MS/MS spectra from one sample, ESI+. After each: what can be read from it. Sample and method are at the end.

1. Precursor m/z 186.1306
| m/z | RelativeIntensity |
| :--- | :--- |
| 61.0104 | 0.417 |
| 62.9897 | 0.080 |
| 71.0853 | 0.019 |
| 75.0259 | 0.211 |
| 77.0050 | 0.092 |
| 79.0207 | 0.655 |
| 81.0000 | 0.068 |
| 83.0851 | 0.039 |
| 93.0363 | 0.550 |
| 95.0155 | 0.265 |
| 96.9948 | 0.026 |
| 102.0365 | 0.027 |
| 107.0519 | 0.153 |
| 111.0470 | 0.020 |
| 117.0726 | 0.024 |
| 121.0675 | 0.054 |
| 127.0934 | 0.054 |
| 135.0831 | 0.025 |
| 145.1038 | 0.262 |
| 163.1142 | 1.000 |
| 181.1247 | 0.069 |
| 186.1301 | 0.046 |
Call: Unknown. Retention time: 457 s.

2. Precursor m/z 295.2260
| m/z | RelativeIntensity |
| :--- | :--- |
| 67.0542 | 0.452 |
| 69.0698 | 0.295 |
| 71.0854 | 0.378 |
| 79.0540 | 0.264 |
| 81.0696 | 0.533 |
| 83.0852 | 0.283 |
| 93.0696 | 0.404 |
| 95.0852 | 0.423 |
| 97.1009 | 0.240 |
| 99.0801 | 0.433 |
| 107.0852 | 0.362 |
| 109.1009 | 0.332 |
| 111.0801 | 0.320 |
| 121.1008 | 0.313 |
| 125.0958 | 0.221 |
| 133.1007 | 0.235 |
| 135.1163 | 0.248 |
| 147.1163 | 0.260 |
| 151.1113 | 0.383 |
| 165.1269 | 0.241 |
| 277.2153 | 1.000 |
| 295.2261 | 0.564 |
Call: Ion formula C18H31O3+; adduct and structure open. Retention time: 462 s.
Peak assignments: m/z 67.0542 C5H7+; m/z 69.0698 C5H9+; m/z 71.0854 C5H11+; m/z 79.0540 C6H7+; m/z 81.0696 C6H9+; m/z 83.0852 C6H11+; m/z 93.0696 C7H9+; m/z 95.0852 C7H11+; m/z 97.1009 C7H13+; m/z 99.0801 C6H11O+; m/z 107.0852 C8H11+; m/z 109.1009 C8H13+; m/z 111.0801 C7H11O+; m/z 121.1008 C9H13+; m/z 125.0958 C8H13O+; m/z 133.1007 C10H13+; m/z 135.1163 C10H15+; m/z 147.1163 C11H15+; m/z 151.1113 C10H15O+; m/z 165.1269 C11H17O+; m/z 277.2153 C18H29O2+ (loss of H2O); m/z 295.2261 C18H31O3+ (precursor)

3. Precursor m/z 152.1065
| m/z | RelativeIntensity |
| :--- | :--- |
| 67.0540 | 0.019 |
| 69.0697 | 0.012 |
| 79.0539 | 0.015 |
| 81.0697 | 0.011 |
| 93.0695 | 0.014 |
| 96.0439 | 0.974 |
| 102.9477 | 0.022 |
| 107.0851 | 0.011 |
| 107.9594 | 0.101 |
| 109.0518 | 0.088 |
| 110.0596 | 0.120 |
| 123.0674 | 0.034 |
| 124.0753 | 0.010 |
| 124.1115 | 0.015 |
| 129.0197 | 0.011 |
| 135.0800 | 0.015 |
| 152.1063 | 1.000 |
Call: Ion formula C9H14NO+; adduct and structure open. Retention time: 453 s.
Peak assignments: m/z 96.0439 C5H6NO+ (loss of C4H8); m/z 110.0596 C6H8NO+ (loss of C3H6); m/z 152.1063 C9H14NO+ (precursor)

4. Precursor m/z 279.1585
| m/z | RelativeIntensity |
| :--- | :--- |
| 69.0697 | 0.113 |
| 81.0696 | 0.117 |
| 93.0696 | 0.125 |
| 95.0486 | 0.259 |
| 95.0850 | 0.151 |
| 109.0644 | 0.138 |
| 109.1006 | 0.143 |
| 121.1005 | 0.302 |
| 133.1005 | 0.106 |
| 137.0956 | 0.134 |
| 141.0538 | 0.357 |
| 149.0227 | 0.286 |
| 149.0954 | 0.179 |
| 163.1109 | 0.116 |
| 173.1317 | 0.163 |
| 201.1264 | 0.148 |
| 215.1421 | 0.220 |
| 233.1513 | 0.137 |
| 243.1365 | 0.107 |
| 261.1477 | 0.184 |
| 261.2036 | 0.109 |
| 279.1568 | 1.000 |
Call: Likely formula C16H22O4 ([M+H]+, ion C16H23O4+). Retention time: 451 s.
Peak assignments: m/z 69.0697 C5H9+; m/z 81.0696 C6H9+; m/z 93.0696 C7H9+; m/z 95.0486 C6H7O+; m/z 95.0850 C7H11+; m/z 109.0644 C7H9O+; m/z 109.1006 C8H13+; m/z 121.1005 C9H13+; m/z 133.1005 C10H13+; m/z 137.0956 C9H13O+; m/z 141.0538 C7H9O3+; m/z 149.0227 C8H5O3+; m/z 149.0954 C10H13O+; m/z 163.1109 C11H15O+; m/z 173.1317 C13H17+; m/z 201.1264 C14H17O+ (loss of C2H6O3); m/z 215.1421 C15H19O+ (loss of CH2O2 + H2O); m/z 233.1513 C15H21O2+ (loss of CH2O2); m/z 243.1365 C16H19O2+ (loss of 2 H2O); m/z 261.1477 C16H21O3+ (loss of H2O); m/z 279.1568 C16H23O4+ (precursor)

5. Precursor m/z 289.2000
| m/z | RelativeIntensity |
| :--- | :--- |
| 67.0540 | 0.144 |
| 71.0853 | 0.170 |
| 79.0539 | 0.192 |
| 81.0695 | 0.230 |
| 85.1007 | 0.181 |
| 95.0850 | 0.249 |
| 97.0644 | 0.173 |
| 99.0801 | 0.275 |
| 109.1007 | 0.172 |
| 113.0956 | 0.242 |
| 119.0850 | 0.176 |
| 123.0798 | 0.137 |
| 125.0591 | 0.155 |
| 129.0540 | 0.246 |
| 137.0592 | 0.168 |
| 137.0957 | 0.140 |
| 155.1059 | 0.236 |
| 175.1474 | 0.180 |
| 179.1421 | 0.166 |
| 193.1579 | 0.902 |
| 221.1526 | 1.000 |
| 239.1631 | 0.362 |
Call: Likely formula C15H28O5 ([M+H]+, ion C15H29O5+). Retention time: 453 s.
Peak assignments: m/z 67.0540 C5H7+; m/z 71.0853 C5H11+; m/z 79.0539 C6H7+; m/z 81.0695 C6H9+; m/z 85.1007 C6H13+; m/z 95.0850 C7H11+; m/z 97.0644 C6H9O+; m/z 99.0801 C6H11O+; m/z 109.1007 C8H13+; m/z 113.0956 C7H13O+; m/z 119.0850 C9H11+; m/z 123.0798 C8H11O+; m/z 125.0591 C7H9O2+; m/z 129.0540 C6H9O3+; m/z 137.0592 C8H9O2+; m/z 137.0957 C9H13O+; m/z 155.1059 C9H15O2+; m/z 175.1474 C13H19+; m/z 179.1421 C12H19O+; m/z 193.1579 C13H21O+ (loss of C2H8O4); m/z 221.1526 C14H21O2+ (loss of CH8O3); m/z 239.1631 C14H23O3+ (loss of CH6O2)

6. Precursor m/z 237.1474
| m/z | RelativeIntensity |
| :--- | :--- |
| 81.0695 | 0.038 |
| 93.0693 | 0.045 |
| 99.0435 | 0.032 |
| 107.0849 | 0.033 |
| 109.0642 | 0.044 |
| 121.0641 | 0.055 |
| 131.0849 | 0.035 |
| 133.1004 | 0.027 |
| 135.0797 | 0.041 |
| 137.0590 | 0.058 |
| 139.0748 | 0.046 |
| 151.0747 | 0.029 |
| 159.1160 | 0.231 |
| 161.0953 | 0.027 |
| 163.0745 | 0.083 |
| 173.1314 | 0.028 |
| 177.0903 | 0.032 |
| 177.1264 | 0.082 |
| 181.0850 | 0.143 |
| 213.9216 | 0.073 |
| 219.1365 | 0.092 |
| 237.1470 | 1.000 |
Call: Ion formula C14H21O3+; adduct and structure open. Retention time: 444 s.
Peak assignments: m/z 81.0695 C6H9+; m/z 93.0693 C7H9+; m/z 99.0435 C5H7O2+; m/z 107.0849 C8H11+; m/z 109.0642 C7H9O+; m/z 121.0641 C8H9O+; m/z 131.0849 C10H11+; m/z 133.1004 C10H13+; m/z 135.0797 C9H11O+; m/z 137.0590 C8H9O2+; m/z 139.0748 C8H11O2+ (loss of C6H10O); m/z 151.0747 C9H11O2+ (loss of C5H10O); m/z 159.1160 C12H15+ (loss of C2H6O3); m/z 161.0953 C11H13O+ (loss of C3H8O2); m/z 163.0745 C10H11O2+ (loss of C4H10O); m/z 173.1314 C13H17+ (loss of CH2O2 + H2O); m/z 177.0903 C11H13O2+ (loss of C3H8O); m/z 177.1264 C12H17O+ (loss of C2H4O2); m/z 181.0850 C10H13O3+ (loss of C4H8); m/z 219.1365 C14H19O2+ (loss of H2O); m/z 237.1470 C14H21O3+ (precursor)

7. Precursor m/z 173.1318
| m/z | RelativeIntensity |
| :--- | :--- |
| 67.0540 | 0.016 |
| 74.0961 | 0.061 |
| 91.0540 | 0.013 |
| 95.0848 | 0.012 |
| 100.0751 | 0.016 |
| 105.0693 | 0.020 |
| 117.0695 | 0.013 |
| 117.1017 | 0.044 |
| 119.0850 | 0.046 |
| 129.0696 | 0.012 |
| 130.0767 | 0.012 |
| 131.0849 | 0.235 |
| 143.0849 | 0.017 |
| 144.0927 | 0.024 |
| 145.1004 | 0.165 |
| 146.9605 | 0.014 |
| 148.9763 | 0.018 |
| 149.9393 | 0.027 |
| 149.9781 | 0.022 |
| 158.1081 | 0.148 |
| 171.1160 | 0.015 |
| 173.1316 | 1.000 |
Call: Ion formula C13H17+; adduct and structure open. Retention time: 445 s.
Peak assignments: m/z 67.0540 C5H7+; m/z 91.0540 C7H7+ (loss of C6H10); m/z 95.0848 C7H11+ (loss of C6H6); m/z 105.0693 C8H9+ (loss of C5H8); m/z 117.0695 C9H9+ (loss of C4H8); m/z 119.0850 C9H11+ (loss of C4H6); m/z 129.0696 C10H9+ (loss of C3H8); m/z 131.0849 C10H11+ (loss of C3H6); m/z 143.0849 C11H11+ (loss of C2H6); m/z 144.0927 C11H12+•; m/z 145.1004 C11H13+ (loss of C2H4); m/z 158.1081 C12H14+•; m/z 173.1316 C13H17+ (precursor)

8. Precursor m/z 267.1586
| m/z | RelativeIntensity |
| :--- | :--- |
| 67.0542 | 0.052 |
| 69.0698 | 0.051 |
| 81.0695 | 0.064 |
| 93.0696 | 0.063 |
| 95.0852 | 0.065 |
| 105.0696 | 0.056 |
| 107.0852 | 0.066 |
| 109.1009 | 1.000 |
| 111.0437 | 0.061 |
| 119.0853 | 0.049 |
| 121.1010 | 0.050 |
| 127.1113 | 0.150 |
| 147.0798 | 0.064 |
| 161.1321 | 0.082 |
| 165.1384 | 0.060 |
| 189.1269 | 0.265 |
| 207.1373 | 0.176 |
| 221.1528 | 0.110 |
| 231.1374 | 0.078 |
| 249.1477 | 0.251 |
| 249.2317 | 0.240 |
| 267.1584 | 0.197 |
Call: Ion formula C15H23O4+; adduct and structure open. Retention time: 449 s.
Peak assignments: m/z 67.0542 C5H7+; m/z 69.0698 C5H9+; m/z 81.0695 C6H9+; m/z 93.0696 C7H9+; m/z 95.0852 C7H11+; m/z 105.0696 C8H9+; m/z 107.0852 C8H11+; m/z 109.1009 C8H13+; m/z 111.0437 C6H7O2+; m/z 119.0853 C9H11+; m/z 121.1010 C9H13+; m/z 127.1113 C8H15O+; m/z 147.0798 C10H11O+; m/z 161.1321 C12H17+; m/z 189.1269 C13H17O+ (loss of C2H6O3); m/z 207.1373 C13H19O2+ (loss of C2H4O2); m/z 221.1528 C14H21O2+ (loss of CH2O2); m/z 231.1374 C15H19O2+ (loss of 2 H2O); m/z 249.1477 C15H21O3+ (loss of H2O); m/z 267.1584 C15H23O4+ (precursor)

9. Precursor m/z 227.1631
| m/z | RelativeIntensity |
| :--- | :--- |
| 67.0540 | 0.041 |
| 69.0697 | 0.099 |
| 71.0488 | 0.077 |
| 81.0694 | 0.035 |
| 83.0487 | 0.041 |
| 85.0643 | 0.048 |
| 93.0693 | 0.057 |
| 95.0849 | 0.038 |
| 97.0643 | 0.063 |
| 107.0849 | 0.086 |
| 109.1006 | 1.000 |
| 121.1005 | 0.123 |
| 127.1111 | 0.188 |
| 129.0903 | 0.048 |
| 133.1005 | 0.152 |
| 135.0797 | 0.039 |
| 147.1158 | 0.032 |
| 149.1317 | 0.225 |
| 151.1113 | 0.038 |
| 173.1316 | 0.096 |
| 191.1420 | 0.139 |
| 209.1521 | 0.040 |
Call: Likely formula C13H22O3 ([M+H]+, ion C13H23O3+). Retention time: 448 s.
Peak assignments: m/z 67.0540 C5H7+; m/z 69.0697 C5H9+; m/z 71.0488 C4H7O+; m/z 83.0487 C5H7O+; m/z 85.0643 C5H9O+; m/z 93.0693 C7H9+; m/z 97.0643 C6H9O+; m/z 107.0849 C8H11+; m/z 109.1006 C8H13+; m/z 121.1005 C9H13+; m/z 127.1111 C8H15O+; m/z 129.0903 C7H13O2+ (loss of C6H10O); m/z 133.1005 C10H13+ (loss of C3H10O3); m/z 149.1317 C11H17+ (loss of C2H6O3); m/z 173.1316 C13H17+ (loss of 3 H2O); m/z 191.1420 C13H19O+ (loss of 2 H2O); m/z 209.1521 C13H21O2+ (loss of H2O)

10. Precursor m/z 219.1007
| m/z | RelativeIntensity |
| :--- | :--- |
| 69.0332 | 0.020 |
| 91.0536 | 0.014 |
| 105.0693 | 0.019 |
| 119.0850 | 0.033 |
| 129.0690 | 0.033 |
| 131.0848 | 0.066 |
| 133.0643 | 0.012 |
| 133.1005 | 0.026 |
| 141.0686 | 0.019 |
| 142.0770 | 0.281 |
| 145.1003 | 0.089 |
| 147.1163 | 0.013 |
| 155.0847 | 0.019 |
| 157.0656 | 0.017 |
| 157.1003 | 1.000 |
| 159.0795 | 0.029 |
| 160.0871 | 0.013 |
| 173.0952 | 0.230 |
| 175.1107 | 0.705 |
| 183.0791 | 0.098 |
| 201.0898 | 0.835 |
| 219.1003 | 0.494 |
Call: Likely formula C13H14O3 ([M+H]+, ion C13H15O3+). Retention time: 443 s.
Peak assignments: m/z 131.0848 C10H11+ (loss of C3H4O3); m/z 142.0770 C11H10+•; m/z 145.1003 C11H13+ (loss of C2H2O3); m/z 157.1003 C12H13+ (loss of CH2O3); m/z 173.0952 C12H13O+ (loss of CH2O2); m/z 175.1107 C12H15O+ (loss of CO2); m/z 183.0791 C13H11O+ (loss of 2 H2O); m/z 201.0898 C13H13O2+ (loss of H2O); m/z 219.1003 C13H15O3+ (precursor)

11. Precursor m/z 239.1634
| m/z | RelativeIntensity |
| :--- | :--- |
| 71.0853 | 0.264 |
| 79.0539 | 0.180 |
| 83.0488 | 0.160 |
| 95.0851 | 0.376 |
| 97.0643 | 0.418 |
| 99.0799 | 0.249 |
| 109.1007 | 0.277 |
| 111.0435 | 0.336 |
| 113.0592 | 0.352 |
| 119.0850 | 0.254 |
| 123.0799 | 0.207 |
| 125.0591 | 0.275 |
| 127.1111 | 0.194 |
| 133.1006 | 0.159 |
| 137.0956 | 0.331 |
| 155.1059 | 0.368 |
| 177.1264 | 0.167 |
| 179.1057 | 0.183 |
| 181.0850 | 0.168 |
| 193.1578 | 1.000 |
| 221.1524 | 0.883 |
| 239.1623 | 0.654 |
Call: Ion formula C14H23O3+; adduct and structure open. Co-elutes with scan 5, which gives this ion as a fragment: possibly formed in the source. Retention time: 453 s.
Peak assignments: m/z 71.0853 C5H11+; m/z 79.0539 C6H7+; m/z 83.0488 C5H7O+; m/z 95.0851 C7H11+; m/z 97.0643 C6H9O+; m/z 99.0799 C6H11O+; m/z 109.1007 C8H13+; m/z 111.0435 C6H7O2+; m/z 113.0592 C6H9O2+; m/z 119.0850 C9H11+; m/z 123.0799 C8H11O+; m/z 125.0591 C7H9O2+; m/z 127.1111 C8H15O+; m/z 133.1006 C10H13+; m/z 137.0956 C9H13O+; m/z 155.1059 C9H15O2+ (loss of C5H8O); m/z 177.1264 C12H17O+ (loss of C2H6O2); m/z 179.1057 C11H15O2+ (loss of C3H8O); m/z 181.0850 C10H13O3+ (loss of C4H10); m/z 193.1578 C13H21O+ (loss of CH2O2); m/z 221.1524 C14H21O2+ (loss of H2O); m/z 239.1623 C14H23O3+ (precursor)

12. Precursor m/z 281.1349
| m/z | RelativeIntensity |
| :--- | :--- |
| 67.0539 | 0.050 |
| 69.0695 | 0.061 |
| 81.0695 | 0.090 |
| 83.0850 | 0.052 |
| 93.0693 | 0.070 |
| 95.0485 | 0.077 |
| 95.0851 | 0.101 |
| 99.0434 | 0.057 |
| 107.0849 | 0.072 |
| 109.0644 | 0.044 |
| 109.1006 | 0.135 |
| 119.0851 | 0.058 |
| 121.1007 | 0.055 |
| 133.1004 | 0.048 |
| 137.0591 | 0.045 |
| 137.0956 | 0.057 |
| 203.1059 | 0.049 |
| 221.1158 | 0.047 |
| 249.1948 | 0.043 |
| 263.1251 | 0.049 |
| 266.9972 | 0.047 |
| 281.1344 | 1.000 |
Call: Ion formula C13H22NaO5+; adduct and structure open. This ion alone may not settle the call. Retention time: 448 s.
Peak assignments: m/z 67.0539 C5H7+; m/z 69.0695 C5H9+; m/z 81.0695 C6H9+; m/z 83.0850 C6H11+; m/z 93.0693 C7H9+; m/z 95.0485 C6H7O+; m/z 95.0851 C7H11+; m/z 99.0434 C5H7O2+; m/z 107.0849 C8H11+; m/z 109.0644 C7H9O+; m/z 109.1006 C8H13+; m/z 119.0851 C9H11+; m/z 121.1007 C9H13+; m/z 133.1004 C10H13+; m/z 137.0591 C8H9O2+; m/z 137.0956 C9H13O+; m/z 203.1059 C13H15O2+ (loss of H7NaO3); m/z 221.1158 C13H17O3+ (loss of H5NaO2); m/z 263.1251 C13H20NaO4+ (loss of H2O); m/z 281.1344 C13H22NaO5+ (precursor)

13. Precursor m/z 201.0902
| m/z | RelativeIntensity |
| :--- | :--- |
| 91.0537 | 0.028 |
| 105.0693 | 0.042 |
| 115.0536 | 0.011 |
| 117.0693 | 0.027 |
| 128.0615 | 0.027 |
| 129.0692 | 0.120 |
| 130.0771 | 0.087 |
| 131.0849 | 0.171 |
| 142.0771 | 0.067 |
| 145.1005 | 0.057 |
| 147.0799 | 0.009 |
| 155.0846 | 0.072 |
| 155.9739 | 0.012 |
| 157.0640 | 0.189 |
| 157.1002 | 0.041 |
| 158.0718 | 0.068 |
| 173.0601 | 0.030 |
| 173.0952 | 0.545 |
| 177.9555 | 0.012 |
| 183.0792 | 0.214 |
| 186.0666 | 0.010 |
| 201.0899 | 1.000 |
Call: Ion formula C13H13O2+; adduct and structure open. Retention time: 445 s.
Peak assignments: m/z 91.0537 C7H7+; m/z 105.0693 C8H9+ (loss of C5H4O2); m/z 117.0693 C9H9+ (loss of C4H4O2); m/z 129.0692 C10H9+ (loss of C3H4O2); m/z 130.0771 C10H10+•; m/z 131.0849 C10H11+ (loss of C3H2O2); m/z 142.0771 C11H10+•; m/z 145.1005 C11H13+ (loss of C2O2); m/z 155.0846 C12H11+ (loss of CH2O2); m/z 157.0640 C11H9O+ (loss of C2H4O); m/z 157.1002 C12H13+ (loss of CO2); m/z 158.0718 C11H10O+•; m/z 173.0601 C11H9O2+ (loss of C2H4); m/z 173.0952 C12H13O+ (loss of CO); m/z 183.0792 C13H11O+ (loss of H2O); m/z 201.0899 C13H13O2+ (precursor)

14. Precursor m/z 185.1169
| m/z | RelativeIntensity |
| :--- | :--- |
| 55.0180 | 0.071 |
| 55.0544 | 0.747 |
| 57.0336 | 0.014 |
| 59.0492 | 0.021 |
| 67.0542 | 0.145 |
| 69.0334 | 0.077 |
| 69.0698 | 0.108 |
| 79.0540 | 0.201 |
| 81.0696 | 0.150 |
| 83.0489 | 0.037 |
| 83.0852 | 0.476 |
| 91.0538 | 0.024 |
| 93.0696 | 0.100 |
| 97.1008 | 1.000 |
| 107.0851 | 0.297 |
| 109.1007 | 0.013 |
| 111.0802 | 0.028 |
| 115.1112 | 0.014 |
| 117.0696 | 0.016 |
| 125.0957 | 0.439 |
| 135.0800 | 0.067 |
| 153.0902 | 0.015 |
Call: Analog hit: Azelaic acid | O=C(O)CCCCCCCC(=O)O | [M+H-H2O]+ | delta +14.0157 | +CH2. That gives C10H17O3+. Suggests one more CH2 (methylated form or homolog). Retention time: 463 s.
Peak assignments: m/z 55.0180 C3H3O+; m/z 55.0544 C4H7+; m/z 57.0336 C3H5O+; m/z 59.0492 C3H7O+; m/z 67.0542 C5H7+; m/z 69.0334 C4H5O+; m/z 69.0698 C5H9+; m/z 79.0540 C6H7+; m/z 81.0696 C6H9+; m/z 83.0489 C5H7O+; m/z 83.0852 C6H11+; m/z 91.0538 C7H7+ (loss of C3H10O3); m/z 93.0696 C7H9+ (loss of C3H8O3); m/z 97.1008 C7H13+ (loss of C3H4O3); m/z 107.0851 C8H11+ (loss of C2H6O3); m/z 109.1007 C8H13+ (loss of C2H4O3); m/z 111.0802 C7H11O+ (loss of C3H6O2); m/z 115.1112 C7H15O+ (loss of C3H2O2); m/z 125.0957 C8H13O+ (loss of C2H4O2); m/z 135.0800 C9H11O+ (loss of CH6O2)

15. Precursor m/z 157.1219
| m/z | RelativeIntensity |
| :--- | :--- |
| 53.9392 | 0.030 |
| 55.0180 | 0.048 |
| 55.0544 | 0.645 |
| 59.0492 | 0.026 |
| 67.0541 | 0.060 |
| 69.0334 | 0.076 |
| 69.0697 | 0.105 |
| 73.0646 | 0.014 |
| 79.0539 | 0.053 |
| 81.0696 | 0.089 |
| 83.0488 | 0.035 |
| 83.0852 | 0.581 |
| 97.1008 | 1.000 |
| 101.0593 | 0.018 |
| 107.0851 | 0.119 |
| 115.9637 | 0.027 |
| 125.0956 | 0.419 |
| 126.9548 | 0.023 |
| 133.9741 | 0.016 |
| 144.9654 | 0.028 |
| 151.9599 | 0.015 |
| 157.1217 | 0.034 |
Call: Ion formula C9H17O2+; adduct and structure open. Retention time: 461 s.
Peak assignments: m/z 55.0180 C3H3O+; m/z 55.0544 C4H7+; m/z 67.0541 C5H7+ (loss of C4H10O2); m/z 69.0334 C4H5O+ (loss of C5H12O); m/z 69.0697 C5H9+ (loss of C4H8O2); m/z 79.0539 C6H7+ (loss of C3H10O2); m/z 81.0696 C6H9+ (loss of C3H8O2); m/z 83.0852 C6H11+ (loss of C3H6O2); m/z 97.1008 C7H13+ (loss of C2H4O2); m/z 107.0851 C8H11+ (loss of CH6O2); m/z 125.0956 C8H13O+ (loss of CH4O); m/z 157.1217 C9H17O2+ (precursor)

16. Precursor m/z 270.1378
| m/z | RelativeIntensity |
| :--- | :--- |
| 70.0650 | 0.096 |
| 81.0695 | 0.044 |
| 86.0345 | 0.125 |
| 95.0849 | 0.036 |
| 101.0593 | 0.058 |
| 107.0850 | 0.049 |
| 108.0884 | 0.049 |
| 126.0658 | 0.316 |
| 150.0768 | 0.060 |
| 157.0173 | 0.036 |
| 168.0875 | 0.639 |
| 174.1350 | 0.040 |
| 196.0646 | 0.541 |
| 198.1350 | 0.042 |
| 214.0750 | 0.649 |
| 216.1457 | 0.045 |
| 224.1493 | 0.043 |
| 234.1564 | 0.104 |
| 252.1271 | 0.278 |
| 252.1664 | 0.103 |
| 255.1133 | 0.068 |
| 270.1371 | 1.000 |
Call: Likely formula C11H19N5OS ([M+H]+, ion C11H20N5OS+). Class: Triazines. Retention time: 455 s.
Peak assignments: m/z 70.0650 C4H8N+; m/z 81.0695 C6H9+; m/z 95.0849 C7H11+; m/z 107.0850 C8H11+; m/z 126.0658 C5H8N3O+; m/z 150.0768 C6H8N5+; m/z 157.0173 C4H5N4OS+; m/z 168.0875 C6H10N5O+; m/z 174.1350 C6H16N5O+ (loss of C5H4S); m/z 196.0646 C7H10N5S+ (loss of C4H10O); m/z 198.1350 C8H16N5O+ (loss of C3H4S); m/z 214.0750 C7H12N5OS+ (loss of C4H8); m/z 224.1493 C10H18N5O+ (loss of CH2S); m/z 252.1271 C11H18N5S+ (loss of H2O); m/z 255.1133 C10H17N5OS+•; m/z 270.1371 C11H20N5OS+ (precursor)
Chance of each structure for C11H19N5OS [M+H]+: CS(=O)c1nc(NC2CC2)nc(NC(C)(C)C)n1 49%; something else 51%

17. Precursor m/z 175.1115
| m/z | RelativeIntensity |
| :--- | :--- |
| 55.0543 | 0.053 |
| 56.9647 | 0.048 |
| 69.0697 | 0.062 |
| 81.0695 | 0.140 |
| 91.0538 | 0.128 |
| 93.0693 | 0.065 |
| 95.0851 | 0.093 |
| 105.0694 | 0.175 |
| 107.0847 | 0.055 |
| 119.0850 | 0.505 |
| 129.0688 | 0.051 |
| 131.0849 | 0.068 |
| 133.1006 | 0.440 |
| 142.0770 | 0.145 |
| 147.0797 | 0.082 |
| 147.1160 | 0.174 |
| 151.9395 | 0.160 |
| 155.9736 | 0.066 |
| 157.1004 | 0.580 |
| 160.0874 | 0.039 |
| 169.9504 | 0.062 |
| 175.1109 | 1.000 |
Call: Ion formula C12H15O+; adduct and structure open. Retention time: 452 s.
Peak assignments: m/z 55.0543 C4H7+; m/z 69.0697 C5H9+; m/z 81.0695 C6H9+ (loss of C6H6O); m/z 91.0538 C7H7+ (loss of C5H8O); m/z 93.0693 C7H9+ (loss of C5H6O); m/z 95.0851 C7H11+ (loss of C5H4O); m/z 105.0694 C8H9+ (loss of C4H6O); m/z 107.0847 C8H11+ (loss of C4H4O); m/z 119.0850 C9H11+ (loss of C3H4O); m/z 129.0688 C10H9+ (loss of C2H6O); m/z 131.0849 C10H11+ (loss of C2H4O); m/z 133.1006 C10H13+ (loss of C2H2O); m/z 142.0770 C11H10+•; m/z 147.0797 C10H11O+ (loss of C2H4); m/z 147.1160 C11H15+ (loss of CO); m/z 157.1004 C12H13+ (loss of H2O); m/z 175.1109 C12H15O+ (precursor)

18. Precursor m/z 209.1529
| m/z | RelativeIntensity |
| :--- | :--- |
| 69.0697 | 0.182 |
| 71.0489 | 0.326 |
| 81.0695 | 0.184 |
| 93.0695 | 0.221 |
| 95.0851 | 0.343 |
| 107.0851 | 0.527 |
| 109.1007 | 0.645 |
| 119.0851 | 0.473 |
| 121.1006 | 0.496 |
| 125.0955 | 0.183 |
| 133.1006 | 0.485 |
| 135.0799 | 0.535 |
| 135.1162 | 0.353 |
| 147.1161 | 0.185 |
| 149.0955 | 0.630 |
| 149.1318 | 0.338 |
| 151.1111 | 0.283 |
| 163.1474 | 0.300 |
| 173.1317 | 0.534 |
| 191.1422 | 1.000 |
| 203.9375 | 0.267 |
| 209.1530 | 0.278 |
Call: Ion formula C13H21O2+; adduct and structure open. Retention time: 454 s.
Peak assignments: m/z 69.0697 C5H9+; m/z 71.0489 C4H7O+; m/z 81.0695 C6H9+; m/z 93.0695 C7H9+; m/z 95.0851 C7H11+; m/z 107.0851 C8H11+; m/z 109.1007 C8H13+; m/z 119.0851 C9H11+ (loss of C4H10O2); m/z 121.1006 C9H13+ (loss of C4H8O2); m/z 125.0955 C8H13O+ (loss of C5H8O); m/z 133.1006 C10H13+ (loss of C3H8O2); m/z 135.0799 C9H11O+ (loss of C4H10O); m/z 135.1162 C10H15+ (loss of C3H6O2); m/z 147.1161 C11H15+ (loss of C2H6O2); m/z 149.0955 C10H13O+ (loss of C3H8O); m/z 149.1318 C11H17+ (loss of C2H4O2); m/z 151.1111 C10H15O+ (loss of C3H6O); m/z 163.1474 C12H19+ (loss of CH2O2); m/z 173.1317 C13H17+ (loss of 2 H2O); m/z 191.1422 C13H19O+ (loss of H2O); m/z 209.1530 C13H21O2+ (precursor)

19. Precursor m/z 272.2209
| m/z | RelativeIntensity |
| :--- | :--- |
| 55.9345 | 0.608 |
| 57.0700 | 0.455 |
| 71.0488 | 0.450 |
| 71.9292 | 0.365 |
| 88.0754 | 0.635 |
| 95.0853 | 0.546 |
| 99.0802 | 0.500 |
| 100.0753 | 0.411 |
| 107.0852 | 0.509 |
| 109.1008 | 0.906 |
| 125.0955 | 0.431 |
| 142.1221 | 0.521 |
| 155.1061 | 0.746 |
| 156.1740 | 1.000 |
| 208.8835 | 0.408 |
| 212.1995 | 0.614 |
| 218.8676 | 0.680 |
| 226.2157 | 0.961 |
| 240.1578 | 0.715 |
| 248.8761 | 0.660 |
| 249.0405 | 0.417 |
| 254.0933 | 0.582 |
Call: Likely formula C15H29NO3 ([M+H]+, ion C15H30NO3+). Retention time: 449 s.
Peak assignments: m/z 57.0700 C4H9+; m/z 71.0488 C4H7O+; m/z 88.0754 C4H10NO+; m/z 95.0853 C7H11+; m/z 99.0802 C6H11O+; m/z 100.0753 C5H10NO+; m/z 107.0852 C8H11+; m/z 109.1008 C8H13+; m/z 125.0955 C8H13O+; m/z 142.1221 C8H16NO+; m/z 155.1061 C9H15O2+; m/z 156.1740 C10H22N+; m/z 212.1995 C13H26NO+ (loss of C2H4O2); m/z 226.2157 C14H28NO+ (loss of CH2O2)
Chance of each structure for C15H29NO3 [M+H]+: N-Dodecanoyl-N-methylglycine, CCCCCCCCCCCC(=O)N(C)CC(=O)O 15%; 2-(butanoylamino)undecanoic acid, CCCCCCCCCC(NC(=O)CCC)C(=O)O 4%; something else 81%

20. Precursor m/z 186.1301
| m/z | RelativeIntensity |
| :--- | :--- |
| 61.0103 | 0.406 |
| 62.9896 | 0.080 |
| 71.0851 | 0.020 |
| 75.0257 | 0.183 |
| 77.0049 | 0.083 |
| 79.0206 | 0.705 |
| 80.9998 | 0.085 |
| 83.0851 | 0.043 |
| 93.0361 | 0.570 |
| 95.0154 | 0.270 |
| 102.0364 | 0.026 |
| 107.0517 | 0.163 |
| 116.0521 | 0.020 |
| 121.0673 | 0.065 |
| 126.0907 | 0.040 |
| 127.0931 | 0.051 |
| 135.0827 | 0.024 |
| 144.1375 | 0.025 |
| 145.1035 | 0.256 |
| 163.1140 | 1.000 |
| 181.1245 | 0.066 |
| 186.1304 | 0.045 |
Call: Unknown. Retention time: 445 s.

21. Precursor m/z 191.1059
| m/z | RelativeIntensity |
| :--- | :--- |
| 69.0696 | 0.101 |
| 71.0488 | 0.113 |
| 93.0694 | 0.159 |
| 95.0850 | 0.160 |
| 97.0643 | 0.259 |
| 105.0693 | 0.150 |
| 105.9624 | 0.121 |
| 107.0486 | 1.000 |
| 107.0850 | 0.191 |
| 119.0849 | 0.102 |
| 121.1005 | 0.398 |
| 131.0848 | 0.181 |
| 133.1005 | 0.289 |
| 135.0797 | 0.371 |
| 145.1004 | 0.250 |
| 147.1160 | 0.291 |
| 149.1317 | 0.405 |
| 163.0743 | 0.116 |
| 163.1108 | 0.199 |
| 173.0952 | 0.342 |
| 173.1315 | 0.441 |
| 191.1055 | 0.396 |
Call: Ion formula C12H15O2+; adduct and structure open. Retention time: 448 s.
Peak assignments: m/z 69.0696 C5H9+; m/z 71.0488 C4H7O+; m/z 93.0694 C7H9+ (loss of C5H6O2); m/z 95.0850 C7H11+ (loss of C5H4O2); m/z 97.0643 C6H9O+ (loss of C6H6O); m/z 105.0693 C8H9+ (loss of C4H6O2); m/z 107.0486 C7H7O+ (loss of C5H8O); m/z 107.0850 C8H11+ (loss of C4H4O2); m/z 119.0849 C9H11+ (loss of C3H4O2); m/z 121.1005 C9H13+ (loss of C3H2O2); m/z 131.0848 C10H11+ (loss of C2H4O2); m/z 133.1005 C10H13+ (loss of C2H2O2); m/z 135.0797 C9H11O+ (loss of C3H4O); m/z 145.1004 C11H13+ (loss of CH2O2); m/z 147.1160 C11H15+ (loss of CO2); m/z 163.0743 C10H11O2+ (loss of C2H4); m/z 163.1108 C11H15O+ (loss of CO); m/z 173.0952 C12H13O+ (loss of H2O); m/z 191.1055 C12H15O2+ (precursor)

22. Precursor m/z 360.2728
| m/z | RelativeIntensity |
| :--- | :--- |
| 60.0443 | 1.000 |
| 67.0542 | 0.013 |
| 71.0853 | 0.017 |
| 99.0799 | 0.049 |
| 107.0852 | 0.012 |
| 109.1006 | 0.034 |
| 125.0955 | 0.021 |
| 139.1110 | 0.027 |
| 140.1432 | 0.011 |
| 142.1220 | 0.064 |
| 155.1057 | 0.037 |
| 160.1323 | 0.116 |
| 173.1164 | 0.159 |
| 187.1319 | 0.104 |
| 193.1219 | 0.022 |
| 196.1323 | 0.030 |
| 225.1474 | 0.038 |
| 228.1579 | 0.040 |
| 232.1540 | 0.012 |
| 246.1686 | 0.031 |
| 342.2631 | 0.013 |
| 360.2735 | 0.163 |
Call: Likely formula C19H37NO5 ([M+H]+, ion C19H38NO5+). Retention time: 446 s.
Peak assignments: m/z 60.0443 C2H6NO+; m/z 99.0799 C6H11O+; m/z 142.1220 C8H16NO+; m/z 160.1323 C8H18NO2+; m/z 173.1164 C9H17O3+; m/z 187.1319 C10H19O3+; m/z 228.1579 C12H22NO3+; m/z 360.2735 C19H38NO5+ (precursor)

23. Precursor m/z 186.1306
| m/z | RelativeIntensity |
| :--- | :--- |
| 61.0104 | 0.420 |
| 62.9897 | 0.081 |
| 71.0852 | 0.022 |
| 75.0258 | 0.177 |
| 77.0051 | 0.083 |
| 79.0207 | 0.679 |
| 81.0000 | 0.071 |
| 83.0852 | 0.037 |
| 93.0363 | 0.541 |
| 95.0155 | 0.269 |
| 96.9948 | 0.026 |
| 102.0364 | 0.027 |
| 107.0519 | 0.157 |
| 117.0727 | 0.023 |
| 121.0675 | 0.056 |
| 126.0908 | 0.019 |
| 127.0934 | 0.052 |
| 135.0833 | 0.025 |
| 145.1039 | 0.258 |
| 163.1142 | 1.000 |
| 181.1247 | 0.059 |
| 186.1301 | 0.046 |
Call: Unknown. Retention time: 450 s.

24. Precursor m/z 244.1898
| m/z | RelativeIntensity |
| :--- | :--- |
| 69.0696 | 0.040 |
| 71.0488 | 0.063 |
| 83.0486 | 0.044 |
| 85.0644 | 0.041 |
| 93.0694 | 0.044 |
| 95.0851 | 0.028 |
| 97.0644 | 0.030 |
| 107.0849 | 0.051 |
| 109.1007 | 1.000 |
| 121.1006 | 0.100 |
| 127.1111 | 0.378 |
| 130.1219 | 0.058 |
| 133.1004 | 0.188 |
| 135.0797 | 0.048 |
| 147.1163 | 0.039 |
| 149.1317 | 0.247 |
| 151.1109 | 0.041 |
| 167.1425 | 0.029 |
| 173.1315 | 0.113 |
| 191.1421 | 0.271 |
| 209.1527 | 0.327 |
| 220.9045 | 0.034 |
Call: Likely formula C13H22O3 ([M+NH4]+, ion C13H26NO3+). Retention time: 444 s.
Peak assignments: m/z 71.0488 C4H7O+; m/z 83.0486 C5H7O+; m/z 85.0644 C5H9O+; m/z 93.0694 C7H9+; m/z 107.0849 C8H11+; m/z 109.1007 C8H13+; m/z 121.1006 C9H13+; m/z 127.1111 C8H15O+; m/z 133.1004 C10H13+; m/z 149.1317 C11H17+ (loss of C2H9NO3); m/z 151.1109 C10H15O+ (loss of C3H11NO2); m/z 173.1315 C13H17+ (loss of H9NO3); m/z 191.1421 C13H19O+ (loss of 2 H2O + NH3); m/z 209.1527 C13H21O2+ (loss of H2O + NH3)

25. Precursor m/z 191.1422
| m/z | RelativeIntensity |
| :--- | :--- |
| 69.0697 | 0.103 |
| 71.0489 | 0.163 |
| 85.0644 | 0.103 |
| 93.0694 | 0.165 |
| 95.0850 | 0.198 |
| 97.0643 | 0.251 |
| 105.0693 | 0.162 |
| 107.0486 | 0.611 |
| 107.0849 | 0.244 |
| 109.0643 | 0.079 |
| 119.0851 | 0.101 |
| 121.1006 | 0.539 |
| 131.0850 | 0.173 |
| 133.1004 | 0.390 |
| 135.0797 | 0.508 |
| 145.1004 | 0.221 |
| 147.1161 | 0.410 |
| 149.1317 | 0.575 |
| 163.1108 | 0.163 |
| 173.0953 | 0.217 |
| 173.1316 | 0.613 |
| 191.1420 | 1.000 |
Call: Ion formula C13H19O+; adduct and structure open. Possibly an in-source product of scan 24. Retention time: 447 s.
Peak assignments: m/z 69.0697 C5H9+; m/z 71.0489 C4H7O+; m/z 85.0644 C5H9O+; m/z 93.0694 C7H9+ (loss of C6H10O); m/z 95.0850 C7H11+ (loss of C6H8O); m/z 97.0643 C6H9O+ (loss of C7H10); m/z 105.0693 C8H9+ (loss of C5H10O); m/z 107.0486 C7H7O+ (loss of C6H12); m/z 107.0849 C8H11+ (loss of C5H8O); m/z 109.0643 C7H9O+ (loss of C6H10); m/z 119.0851 C9H11+ (loss of C4H8O); m/z 121.1006 C9H13+ (loss of C4H6O); m/z 131.0850 C10H11+ (loss of C3H8O); m/z 133.1004 C10H13+ (loss of C3H6O); m/z 135.0797 C9H11O+ (loss of C4H8); m/z 145.1004 C11H13+ (loss of C2H6O); m/z 147.1161 C11H15+ (loss of C2H4O); m/z 149.1317 C11H17+ (loss of C2H2O); m/z 163.1108 C11H15O+ (loss of C2H4); m/z 173.1316 C13H17+ (loss of H2O); m/z 191.1420 C13H19O+ (precursor)

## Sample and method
Source given for the study: environmental samples
Run details: material: algae extract; method: laboratory 16; extract: PPL solid-phase extraction
Data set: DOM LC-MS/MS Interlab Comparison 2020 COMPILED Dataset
